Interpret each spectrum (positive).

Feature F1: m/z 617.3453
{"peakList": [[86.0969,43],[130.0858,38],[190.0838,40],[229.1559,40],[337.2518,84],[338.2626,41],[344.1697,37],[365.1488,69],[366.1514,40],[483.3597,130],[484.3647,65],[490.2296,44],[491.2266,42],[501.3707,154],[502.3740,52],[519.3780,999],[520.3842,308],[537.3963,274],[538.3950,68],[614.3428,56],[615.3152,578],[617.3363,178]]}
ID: C30H53N2O9S+; most likely C30H52N2O9S as [M+H]+. No structure assigned. Class: Steroids and steroid derivatives. (p = 0.90). tR 4.2 min.
Peak formulas, by exact mass: 86.0969: C5H12N+; 483.3597: C27H51N2O3S+; 484.3647: C27H50NO6+; 501.3707: C27H53N2O4S+; 519.3780: C30H51N2O5+ (H2O4S lost)
Chance of each structure for C30H52N2O9S [M+H]+: CC(CCC(=O)NC(CCCCN)C(=O)O)C1CCC2C3C(O)CC4CC(OS(=O)(=O)O)CCC4(C)C3CC(O)C12C (in silico), p=0.11; none of these, p=0.89

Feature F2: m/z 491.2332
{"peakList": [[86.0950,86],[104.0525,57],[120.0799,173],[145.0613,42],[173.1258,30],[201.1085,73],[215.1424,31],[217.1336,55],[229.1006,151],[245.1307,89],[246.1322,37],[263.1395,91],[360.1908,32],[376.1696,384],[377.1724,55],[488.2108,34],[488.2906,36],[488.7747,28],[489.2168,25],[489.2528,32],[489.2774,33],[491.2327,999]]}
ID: C24H35N4O5S+; most likely C24H34N4O5S as [M+H]+. No structure assigned. (p = 0.91). tR 3.4 min.
Peak formulas, by exact mass: 104.0525: C4H10NS+; 120.0799: C8H10N+; 145.0613: C5H9N2O3+; 215.1424: C15H19O+; 217.1336: C13H17N2O+; 245.1307: C11H21N2O2S+; 263.1395: C14H19N2O3+; 360.1908: C19H26N3O4+; 376.1696: C19H26N3O3S+; 491.2327: C24H35N4O5S+ precursor
Chance of each structure for C24H34N4O5S [M+H]+: CSCCC(N)C(=O)N1CCCC1C(=O)NC(Cc1ccccc1)C(=O)N1CCCC1C(=O)O (in silico), p=0.22; none of these, p=0.78

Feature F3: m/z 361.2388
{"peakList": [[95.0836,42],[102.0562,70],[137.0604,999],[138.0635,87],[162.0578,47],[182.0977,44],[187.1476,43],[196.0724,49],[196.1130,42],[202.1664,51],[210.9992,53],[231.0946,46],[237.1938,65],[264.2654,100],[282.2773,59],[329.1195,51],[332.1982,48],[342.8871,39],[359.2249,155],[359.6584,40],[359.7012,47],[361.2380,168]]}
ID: Ion formula C22H33O4+; adduct and structure open. (p = 0.95). tR 7.1 min.
Peak formulas, by exact mass: 137.0604: C8H9O2+; 187.1476: C14H19+; 361.2380: C22H33O4+ precursor

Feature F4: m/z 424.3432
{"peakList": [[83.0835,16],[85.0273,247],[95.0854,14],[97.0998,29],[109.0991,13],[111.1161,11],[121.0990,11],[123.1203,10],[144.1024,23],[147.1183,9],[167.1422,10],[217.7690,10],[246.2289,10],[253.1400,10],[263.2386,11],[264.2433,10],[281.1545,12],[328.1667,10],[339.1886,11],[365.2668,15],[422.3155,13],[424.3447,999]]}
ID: Fragments are those of a acylcarnitine. Mass fits CAR 18:2, C25H45NO4, as [M+H]+. tR 7.7 min.
Peak formulas, by exact mass: 95.0854: C7H11+; 111.1161: C8H15+; 144.1024: C7H14NO2+; 263.2386: C18H31O+; 365.2668: C22H37O4+ (C3H9N lost); 424.3447: C25H46NO4+ precursor

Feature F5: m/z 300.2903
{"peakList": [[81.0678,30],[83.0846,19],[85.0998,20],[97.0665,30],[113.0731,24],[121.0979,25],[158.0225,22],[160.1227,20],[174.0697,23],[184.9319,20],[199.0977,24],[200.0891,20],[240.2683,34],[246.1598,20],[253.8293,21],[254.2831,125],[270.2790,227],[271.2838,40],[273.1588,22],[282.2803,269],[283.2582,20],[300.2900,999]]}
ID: Ion formula C18H38NO2+; adduct and structure open. (p = 1.00). tR 7.5 min.
Peak formulas, by exact mass: 83.0846: C6H11+; 240.2683: C16H34N+ (C2H4O2 lost); 254.2831: C17H36N+ (CH2O2 lost); 270.2790: C17H36NO+ (CH2O lost); 282.2803: C18H36NO+ (H2O lost); 300.2900: C18H38NO2+ precursor

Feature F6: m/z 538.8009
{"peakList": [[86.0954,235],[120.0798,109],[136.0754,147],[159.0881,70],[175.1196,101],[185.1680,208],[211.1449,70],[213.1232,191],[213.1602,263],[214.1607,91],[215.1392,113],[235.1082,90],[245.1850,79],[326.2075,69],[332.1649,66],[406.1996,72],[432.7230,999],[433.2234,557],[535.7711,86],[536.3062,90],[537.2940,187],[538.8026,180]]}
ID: No annotation. tR 3.3 min.

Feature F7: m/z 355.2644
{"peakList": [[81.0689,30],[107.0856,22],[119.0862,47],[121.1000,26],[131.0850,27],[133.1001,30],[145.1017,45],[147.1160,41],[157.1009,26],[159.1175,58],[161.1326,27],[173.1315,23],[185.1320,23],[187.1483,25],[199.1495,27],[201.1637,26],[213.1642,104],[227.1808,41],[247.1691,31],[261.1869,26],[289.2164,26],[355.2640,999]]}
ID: Ion formula C24H35O2+; adduct and structure open. May be an in-source fragment. (p = 1.00). tR 4.7 min.
Peak formulas, by exact mass: 81.0689: C6H9+; 107.0856: C8H11+; 119.0862: C9H11+; 131.0850: C10H11+; 145.1017: C11H13+; 147.1160: C11H15+; 157.1009: C12H13+; 159.1175: C12H15+; 161.1326: C12H17+; 173.1315: C13H17+; 185.1320: C14H17+; 187.1483: C14H19+; 199.1495: C15H19+; 201.1637: C15H21+; 213.1642: C16H21+; 227.1808: C17H23+; 247.1691: C16H23O2+; 289.2164: C19H29O2+ (C5H6 lost); 355.2640: C24H35O2+ precursor

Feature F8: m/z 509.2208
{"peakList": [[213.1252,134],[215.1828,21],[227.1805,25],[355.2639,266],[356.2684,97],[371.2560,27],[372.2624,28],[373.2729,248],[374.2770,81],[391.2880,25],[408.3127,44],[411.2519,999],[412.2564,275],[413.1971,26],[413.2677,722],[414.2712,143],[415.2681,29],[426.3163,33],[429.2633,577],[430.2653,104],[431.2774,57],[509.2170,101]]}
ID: Best ion formula, uncertain: C24H38NaO8S+. Class: Steroids and steroid derivatives. (p = 0.64). tR 4.6 min.
Peak formulas, by exact mass: 213.1252: C13H18NaO+; 373.2729: C22H38NaO3+; 411.2519: C24H36NaO4+ (H2O4S lost); 413.2677: C24H38NaO4+ (O4S lost); 429.2633: C24H38NaO5+ (SO3 lost); 509.2170: C24H38NaO8S+ precursor
Chance of each structure for C24H38O8S [M+Na]+: CC(CCC(=O)O)C1CCC2C3C(OS(=O)(=O)O)CC4CC(=O)CCC4(C)C3CC(O)C12C, p=0.35; none of these, p=0.65

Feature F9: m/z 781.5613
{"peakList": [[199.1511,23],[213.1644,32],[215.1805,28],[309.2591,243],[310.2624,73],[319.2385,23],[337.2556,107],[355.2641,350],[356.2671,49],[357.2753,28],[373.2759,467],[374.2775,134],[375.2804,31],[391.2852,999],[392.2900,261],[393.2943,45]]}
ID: Ion formula C48H77O8+; adduct and structure open. Class: Steroids and steroid derivatives. (p = 1.00). tR 6.3 min.
Peak formulas, by exact mass: 309.2591: C23H33+; 355.2641: C24H35O2+; 373.2759: C24H37O3+; 391.2852: C24H39O4+

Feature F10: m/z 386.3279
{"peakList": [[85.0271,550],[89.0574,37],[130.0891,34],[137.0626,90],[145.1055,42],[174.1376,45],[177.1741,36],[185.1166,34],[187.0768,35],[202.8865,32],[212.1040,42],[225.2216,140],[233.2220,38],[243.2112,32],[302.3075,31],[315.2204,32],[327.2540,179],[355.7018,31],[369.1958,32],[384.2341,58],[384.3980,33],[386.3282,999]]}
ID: [M+H]+ of CAR 15:0, C22H43NO4 (rule-based lipid annotation). tR 7.6 min.
Peak formulas, by exact mass: 185.1166: C10H17O3+; 225.2216: C15H29O+; 327.2540: C19H35O4+ (C3H9N lost); 386.3282: C22H44NO4+ precursor

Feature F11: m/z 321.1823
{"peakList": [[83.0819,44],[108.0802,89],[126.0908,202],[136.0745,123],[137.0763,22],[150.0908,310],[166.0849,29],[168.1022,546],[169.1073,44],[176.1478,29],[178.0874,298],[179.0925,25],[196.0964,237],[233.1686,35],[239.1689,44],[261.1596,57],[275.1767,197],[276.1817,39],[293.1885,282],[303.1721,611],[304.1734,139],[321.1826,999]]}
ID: C17H25N2O4+; most likely C17H24N2O4 as [M+H]+. No structure assigned. (p = 0.89). tR 3.9 min.
Peak formulas, by exact mass: 108.0802: C7H10N+; 126.0908: C7H12NO+; 150.0908: C9H12NO+; 168.1022: C9H14NO2+; 178.0874: C10H12NO2+; 196.0964: C10H14NO3+; 261.1596: C15H21N2O2+ (C2H4O2 lost); 275.1767: C16H23N2O2+ (CH2O2 lost); 303.1721: C17H23N2O3+ (H2O lost); 321.1826: C17H25N2O4+ precursor

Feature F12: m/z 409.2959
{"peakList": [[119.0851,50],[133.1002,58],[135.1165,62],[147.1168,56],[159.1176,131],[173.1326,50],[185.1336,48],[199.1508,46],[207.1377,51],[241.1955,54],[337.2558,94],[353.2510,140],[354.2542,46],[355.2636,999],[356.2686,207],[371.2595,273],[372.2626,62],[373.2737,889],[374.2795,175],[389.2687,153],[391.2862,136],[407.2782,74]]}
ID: Level 3: C24H40O5 | [M+H]+ | Muricholic acid or isomer | CC(CCC(=O)O)C1CCC2C3C(O)C(O)C4CC(O)CCC4(C)C3CCC12C The spectrum does not separate it from cholic acid (CC(CCC(=O)O)C1CCC2C3C(O)CC4CC(O)CCC4(C)C3CC(O)C12C). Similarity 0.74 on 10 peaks. tR 5.5 min.
Peak formulas, by exact mass: 147.1168: C11H15+; 159.1176: C12H15+; 173.1326: C13H17+; 207.1377: C13H19O2+; 355.2636: C24H35O2+ (3 H2O lost); 373.2737: C24H37O3+ (2 H2O lost); 391.2862: C24H39O4+ (H2O lost)

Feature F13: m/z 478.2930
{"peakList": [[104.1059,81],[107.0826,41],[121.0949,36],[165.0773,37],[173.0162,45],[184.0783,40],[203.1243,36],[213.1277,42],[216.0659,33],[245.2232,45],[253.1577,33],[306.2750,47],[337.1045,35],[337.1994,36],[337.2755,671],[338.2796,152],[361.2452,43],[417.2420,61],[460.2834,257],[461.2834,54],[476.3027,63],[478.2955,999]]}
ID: Ion formula C23H45NO7P+; adduct and structure open. (p = 0.99). tR 7.2 min.
Peak formulas, by exact mass: 104.1059: C5H14NO+; 213.1277: C15H17O+; 216.0659: C12H10NO3+; 337.2755: C21H37O3+; 417.2420: C21H38O6P+ (C2H7NO lost); 460.2834: C23H43NO6P+ (H2O lost); 478.2955: C23H45NO7P+ precursor

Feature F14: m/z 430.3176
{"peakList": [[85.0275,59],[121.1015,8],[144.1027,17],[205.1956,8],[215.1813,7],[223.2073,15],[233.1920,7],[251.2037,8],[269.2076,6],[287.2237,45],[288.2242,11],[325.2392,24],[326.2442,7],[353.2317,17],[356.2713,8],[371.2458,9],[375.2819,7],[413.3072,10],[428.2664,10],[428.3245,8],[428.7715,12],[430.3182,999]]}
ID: CAR 16:1;O2, C23H43NO6, [M+H]+; acylcarnitine by its class-specific fragments. The places of the oxygens and of any double bond are not determined. tR 5.7 min.
Peak formulas, by exact mass: 85.0275: C4H5O2+; 121.1015: C9H13+; 144.1027: C7H14NO2+; 205.1956: C15H25+; 287.2237: C16H31O4+; 325.2392: C19H33O4+; 353.2317: C20H33O5+ (C3H11NO lost); 430.3182: C23H44NO6+ precursor

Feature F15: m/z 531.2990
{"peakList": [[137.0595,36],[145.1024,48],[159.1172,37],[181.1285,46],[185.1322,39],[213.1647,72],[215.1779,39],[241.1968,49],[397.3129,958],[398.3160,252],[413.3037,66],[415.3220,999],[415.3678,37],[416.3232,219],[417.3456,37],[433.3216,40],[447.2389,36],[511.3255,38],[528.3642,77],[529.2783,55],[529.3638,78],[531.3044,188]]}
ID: Ion formula C27H47O8S+; adduct and structure open. Class: Steroids and steroid derivatives. (p = 0.98). tR 5.8 min.
Peak formulas, by exact mass: 213.1647: C16H21+; 397.3129: C24H45O2S+; 415.3220: C24H47O3S+; 531.3044: C27H47O8S+ precursor
Chance of each structure: 5beta-scymnol sulfate, CC(CCC(O)C(CO)COS(=O)(=O)O)C1CCC2C3C(O)CC4CC(O)CCC4(C)C3CC(O)C12C as [M+H-H2O]+, p=0.19; CC(CCCC(C)C1CCC2C3C(O)CC4CC(OS(=O)(=O)O)CCC4(C)C3CC(O)C12C)C(=O)O as [M+H]+ (in silico), p=0.03; none of these, p=0.78

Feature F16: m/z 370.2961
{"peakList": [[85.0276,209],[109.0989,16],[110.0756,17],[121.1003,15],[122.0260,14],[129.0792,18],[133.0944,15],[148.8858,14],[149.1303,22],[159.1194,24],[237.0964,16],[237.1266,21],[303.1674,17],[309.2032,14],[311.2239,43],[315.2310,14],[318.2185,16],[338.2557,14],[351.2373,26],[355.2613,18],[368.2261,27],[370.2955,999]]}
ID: Ion formula C21H40NO4+; adduct and structure open. (p = 0.95). tR 6.7 min.
Peak formulas, by exact mass: 85.0276: C4H5O2+; 121.1003: C9H13+; 370.2955: C21H40NO4+ precursor

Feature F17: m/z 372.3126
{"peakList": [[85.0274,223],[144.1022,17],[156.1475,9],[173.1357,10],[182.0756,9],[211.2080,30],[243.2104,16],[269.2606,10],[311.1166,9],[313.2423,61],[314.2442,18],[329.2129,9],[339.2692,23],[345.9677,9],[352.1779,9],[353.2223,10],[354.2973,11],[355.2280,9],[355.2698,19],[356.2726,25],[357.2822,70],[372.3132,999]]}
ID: Ion formula C21H42NO4+; adduct and structure open. Class: Fatty Acyls. (p = 0.99). tR 7.1 min.
Peak formulas, by exact mass: 85.0274: C4H5O2+; 144.1022: C7H14NO2+; 243.2104: C18H27+; 372.3132: C21H42NO4+ precursor

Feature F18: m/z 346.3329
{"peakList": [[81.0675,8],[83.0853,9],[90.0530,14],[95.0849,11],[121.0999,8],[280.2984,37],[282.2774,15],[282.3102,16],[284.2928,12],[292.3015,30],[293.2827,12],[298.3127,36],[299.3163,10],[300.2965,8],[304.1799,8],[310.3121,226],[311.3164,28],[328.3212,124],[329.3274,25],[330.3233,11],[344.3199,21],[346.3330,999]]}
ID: C20H44NO3+; most likely C20H43NO3 as [M+H]+. No structure assigned. (p = 0.96). tR 7.6 min.
Peak formulas, by exact mass: 83.0853: C6H11+; 95.0849: C7H11+; 280.2984: C19H38N+ (CH6O3 lost); 282.2774: C18H36NO+ (C2H8O2 lost); 292.3015: C20H38N+ (3 H2O lost); 293.2827: C20H37O+ (2 H2O + NH3 lost); 310.3121: C20H40NO+ (2 H2O lost); 328.3212: C20H42NO2+ (H2O lost); 346.3330: C20H44NO3+ precursor

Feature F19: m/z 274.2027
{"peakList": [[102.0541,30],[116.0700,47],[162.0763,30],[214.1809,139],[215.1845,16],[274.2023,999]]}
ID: C14H28NO4+; most likely C14H27NO4 as [M+H]+. No structure assigned. Class: Carboxylic acids and derivatives. (p = 0.98). tR 3.3 min.
Peak formulas, by exact mass: 102.0541: C4H8NO2+; 116.0700: C5H10NO2+; 162.0763: C6H12NO4+; 214.1809: C12H24NO2+ (C2H4O2 lost); 274.2023: C14H28NO4+ precursor
Chance of each structure for C14H27NO4 [M+H]+: 3-[2-carboxyethyl(octyl)amino]propanoic acid, CCCCCCCCN(CCC(=O)O)CCC(=O)O, p=0.36; 3-[2-carboxyethyl(2-ethylhexyl)amino]propanoic acid, CCCCC(CC)CN(CCC(=O)O)CCC(=O)O, p=0.18; none of these, p=0.46

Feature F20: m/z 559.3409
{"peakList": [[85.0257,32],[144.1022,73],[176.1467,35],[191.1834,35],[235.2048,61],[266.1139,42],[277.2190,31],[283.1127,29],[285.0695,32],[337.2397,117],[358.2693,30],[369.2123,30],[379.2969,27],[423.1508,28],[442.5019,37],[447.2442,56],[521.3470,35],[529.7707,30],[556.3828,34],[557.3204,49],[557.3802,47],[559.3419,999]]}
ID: Unknown. tR 6.4 min.

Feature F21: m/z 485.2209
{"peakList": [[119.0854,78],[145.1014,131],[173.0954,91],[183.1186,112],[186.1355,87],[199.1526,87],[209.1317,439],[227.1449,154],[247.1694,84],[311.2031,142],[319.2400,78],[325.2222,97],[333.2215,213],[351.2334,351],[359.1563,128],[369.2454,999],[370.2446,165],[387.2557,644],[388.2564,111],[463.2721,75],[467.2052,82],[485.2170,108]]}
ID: Ion formula C24H37O8S+; adduct and structure open. (p = 0.99). tR 4.4 min.
Peak formulas, by exact mass: 119.0854: C9H11+; 145.1014: C11H13+; 173.0954: C12H13O+; 199.1526: C12H23S+; 209.1317: C16H17+; 227.1449: C13H23OS+; 247.1694: C16H23O2+; 311.2031: C18H31O2S+; 351.2334: C21H35O2S+; 369.2454: C21H37O3S+; 485.2170: C24H37O8S+ precursor

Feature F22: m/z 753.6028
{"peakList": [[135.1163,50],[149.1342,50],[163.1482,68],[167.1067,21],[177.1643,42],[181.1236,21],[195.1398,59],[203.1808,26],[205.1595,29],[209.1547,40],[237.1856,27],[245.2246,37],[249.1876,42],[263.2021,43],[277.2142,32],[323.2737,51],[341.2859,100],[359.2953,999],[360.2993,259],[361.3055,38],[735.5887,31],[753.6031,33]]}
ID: Ion formula C48H81O6+; adduct and structure open. (p = 1.00). tR 8.1 min.
Peak formulas, by exact mass: 135.1163: C10H15+; 163.1482: C12H19+; 177.1643: C13H21+; 209.1547: C13H21O2+; 263.2021: C17H27O2+; 323.2737: C24H35+; 341.2859: C24H37O+; 359.2953: C24H39O2+; 753.6031: C48H81O6+ precursor

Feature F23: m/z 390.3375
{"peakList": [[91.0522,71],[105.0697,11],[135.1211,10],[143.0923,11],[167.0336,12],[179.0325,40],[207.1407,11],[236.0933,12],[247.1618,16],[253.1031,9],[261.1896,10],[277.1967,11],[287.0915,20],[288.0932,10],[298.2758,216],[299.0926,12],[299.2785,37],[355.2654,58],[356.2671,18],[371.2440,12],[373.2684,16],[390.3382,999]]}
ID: Ion formula C25H44NO2+; adduct and structure open. (p = 0.94). tR 6.5 min.
Peak formulas, by exact mass: 105.0697: C8H9+; 298.2758: C18H36NO2+ (C7H8 lost); 390.3382: C25H44NO2+ precursor
Chance of each structure: benzyl-dimethyl-(2-oxo-2-tetradecoxyethyl)azanium, CCCCCCCCCCCCCCOC(=O)C[N+](C)(C)Cc1ccccc1 as [M]+, p=0.16; benzyl-bis(2-hydroxyethyl)-tetradec-13-enylazanium, C=CCCCCCCCCCCCC[N+](CCO)(CCO)Cc1ccccc1 as [M]+, p=0.14; CCCCCCCCCCCCC1CCC(OCc2ccccc2)C(CO)N1 as [M+H]+, p=0.03; none of these, p=0.67

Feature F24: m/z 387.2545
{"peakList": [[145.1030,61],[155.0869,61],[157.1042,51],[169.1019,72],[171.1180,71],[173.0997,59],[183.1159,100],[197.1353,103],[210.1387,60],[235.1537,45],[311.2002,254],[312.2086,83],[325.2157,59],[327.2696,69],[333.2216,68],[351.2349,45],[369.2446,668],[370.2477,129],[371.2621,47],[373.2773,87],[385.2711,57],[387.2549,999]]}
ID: Ion formula C24H35O4+; adduct and structure open. (p = 1.00). tR 5.9 min.
Peak formulas, by exact mass: 169.1019: C13H13+; 171.1180: C13H15+; 183.1159: C14H15+; 311.2002: C21H27O2+ (C3H8O2 lost); 312.2086: C21H28O2+•; 325.2157: C22H29O2+ (C2H6O2 lost); 333.2216: C24H29O+ (3 H2O lost); 369.2446: C24H33O3+ (H2O lost); 387.2549: C24H35O4+ precursor

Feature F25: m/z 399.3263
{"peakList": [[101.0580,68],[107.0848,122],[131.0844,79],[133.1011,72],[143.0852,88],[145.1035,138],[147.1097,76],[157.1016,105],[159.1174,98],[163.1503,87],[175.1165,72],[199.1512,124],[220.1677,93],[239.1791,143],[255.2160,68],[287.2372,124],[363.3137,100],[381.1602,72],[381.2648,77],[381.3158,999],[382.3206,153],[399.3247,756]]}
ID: Ion formula C27H43O2+; adduct and structure open. (p = 0.97). tR 5.1 min.
Peak formulas, by exact mass: 107.0848: C8H11+; 133.1011: C10H13+; 143.0852: C11H11+; 157.1016: C12H13+; 159.1174: C12H15+; 239.1791: C18H23+; 287.2372: C20H31O+; 381.3158: C27H41O+ (H2O lost); 399.3247: C27H43O2+ precursor
Chance of each structure for C27H42O2 [M+H]+: CC(C)=CCCC(C)C1CCC2C3=CC=C4CC(O)CC(O)C4(C)C3CCC21C, p=0.14; CC(C)CC=CC(C)C1CCC2C3=CC4OC45CC(O)CCC5(C)C3CCC21C, p=0.08; CC(C)CCCC(C)C1CCC2C3=CC=C4CC(O)C5OC5C4(C)C3CCC21C, p=0.07; none of these, p=0.71

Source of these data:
Organism: Mus musculus
MS platform: maXis
Preparation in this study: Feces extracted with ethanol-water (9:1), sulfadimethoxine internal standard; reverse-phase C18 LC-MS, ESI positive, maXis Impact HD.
Run details: strain: C57Bl/6; treatment: high-fat diet; genotype: Iga knockout; extract: ethanol-water (9:1); material: feces; health: obese no IgA; time: 6 months; antibiotics: none; method: reverse phase C18, ESI positive, maXis Impact HD
Project: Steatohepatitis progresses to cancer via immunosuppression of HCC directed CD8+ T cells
